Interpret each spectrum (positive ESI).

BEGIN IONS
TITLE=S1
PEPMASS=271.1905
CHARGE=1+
67.0546 107 C5H7+
69.0703 214 C5H9+
81.0704 136 C6H9+
83.0858 135 C6H11+
93.0700 104 C7H9+
95.0857 299 C7H11+
97.0651 469 C6H9O+
99.0441 238 C5H7O2+
101.0598 187 C5H9O2+
107.0856 221 C8H11+
107.9671 112
109.0651 170 C7H9O+
109.1015 833 C8H13+
111.0444 491 C6H7O2+
111.0807 285 C7H11O+
113.0600 289 C6H9O2+
115.0759 337 C6H11O2+
119.0860 218 C9H11+
121.1014 298 C9H13+
123.0807 219
123.1171 144 C9H15+
125.0967 198 C8H13O+
133.1018 113 C10H13+
135.0807 207 C9H11O+
137.0964 235 C9H13O+
149.1328 999 C11H17+
153.0916 106 C9H13O2+
159.1173 148 C12H15+
167.1066 413 C10H15O2+
179.1069 209
189.1644 315 C14H21+ loss of CH6O4
193.1597 127 C13H21O+ loss of C2H6O3
197.0799 122
209.1178 129 C12H17O3+ loss of C3H10O
217.1590 247 C15H21O+ loss of 3 H2O
253.1794 104 C15H25O3+ loss of H2O
END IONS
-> Ion C15H27O4+, likely [M+H]+ of C15H26O4; structure open. Confidence 0.84. RT 4.1 min.

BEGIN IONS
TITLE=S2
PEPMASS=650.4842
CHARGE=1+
55.0547 27
67.0547 100 C5H7+
69.0703 52 C5H9+
81.0701 185 C6H9+
83.0859 42 C6H11+
89.0599 230
93.0698 26
95.0858 185 C7H11+
107.0855 33
109.1013 110 C8H13+
121.1012 22
123.0807 26
123.1170 48 C9H15+
133.0863 118
135.1175 26
137.1335 24
151.1491 24
307.2637 999 C20H35O2+
308.2671 87
END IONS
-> Ion C34H68NO10+, likely [M+NH4]+ of C34H64O10; structure open. Confidence 0.92. RT 7.1 min.
Ranked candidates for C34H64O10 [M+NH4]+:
CCCCCC=CCC=CCCCCCCCC(=O)OCCOCCOCCOCCOCCOCCOCCOCCO (in silico), p=0.19
something else, p=0.81

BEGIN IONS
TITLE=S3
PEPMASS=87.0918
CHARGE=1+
53.0393 54
64.0292 47
69.0577 71
70.0655 670 C4H8N+ loss of NH3
87.0919 999 precursor
END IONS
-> Ion C4H11N2+, likely [M+H]+ of C4H10N2; structure open. Confidence 0.93. RT 10.7 min.
Ranked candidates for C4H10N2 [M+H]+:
2-methylcyclopropane-1,1-diamine, CC1CC1(N)N, p=0.18
3-iminobutan-2-amine, CC(=N)C(C)N, p=0.09
1-imino-2-methylpropan-2-amine, CC(C)(N)C=N, p=0.08
something else, p=0.65

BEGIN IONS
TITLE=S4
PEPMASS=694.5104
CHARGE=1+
55.0549 28
67.0547 113 C5H7+
69.0703 60 C5H9+
81.0702 252 C6H9+
83.0858 46 C6H11+
87.0444 20
89.0599 354 C4H9O2+
93.0699 20
95.0857 234 C7H11+
97.1012 33
107.0856 31
109.1014 127 C8H13+
121.1017 40
123.1171 61 C9H15+
131.0858 25
133.0864 197 C6H13O3+
135.1172 34
147.1175 22
149.1322 21
151.1482 25
165.1636 28
307.2636 999 C20H35O2+
308.2671 131
END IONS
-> Ion C36H72NO11+, likely [M+NH4]+ of C36H68O11; structure open. Confidence 0.91. RT 7.1 min.
Ranked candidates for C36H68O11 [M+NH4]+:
CCCCCC=CCC=CCCCCCCCC(=O)OCCOCCOCCOCCOCCOCCOCCOCCOCCO (in silico), p=0.22
something else, p=0.78

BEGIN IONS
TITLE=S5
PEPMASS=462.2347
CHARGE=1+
70.0655 999 C4H8N+
72.0813 22
84.0446 20
84.0811 22
86.0604 82 C4H8NO+
86.0966 60 C5H12N+
115.0870 31
116.0709 24
120.0812 310 C8H10N+
121.0847 31
127.0869 55 C6H11N2O+
129.1026 21
139.0509 22
141.1027 546 C7H13N2O+
142.1059 26
143.0820 21
155.0814 40
169.0974 403 C8H13N2O2+
171.0769 26
177.1027 216 C10H13N2O+
189.0875 48 C7H13N2O4+
205.0973 83 C11H13N2O2+
226.0977 30
226.1190 435 C10H16N3O3+
227.1225 35
237.1242 92 C12H17N2O3+
276.1349 27
345.1924 133 C18H25N4O3+
365.1819 21
462.2359 48 precursor
END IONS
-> Ion C22H32N5O6+, likely [M+H]+ of C22H31N5O6; structure open. Confidence 0.98. RT 2.1 min.
Ranked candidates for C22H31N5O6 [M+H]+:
CC(NC(=O)C(Cc1ccccc1)NC(=O)CNC(=O)C(C)NC(=O)C1CCCN1)C(=O)O (in silico), p=0.21
something else, p=0.79

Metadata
Species: Homo sapiens
Mass spectrometer: Q Exactive
Treatment: peroxymonosulfate bleaching
Method: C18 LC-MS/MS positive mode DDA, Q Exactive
Material: tooth crown (enamel and dentin)
Title: phase 3 300 human teeth samples
Accession: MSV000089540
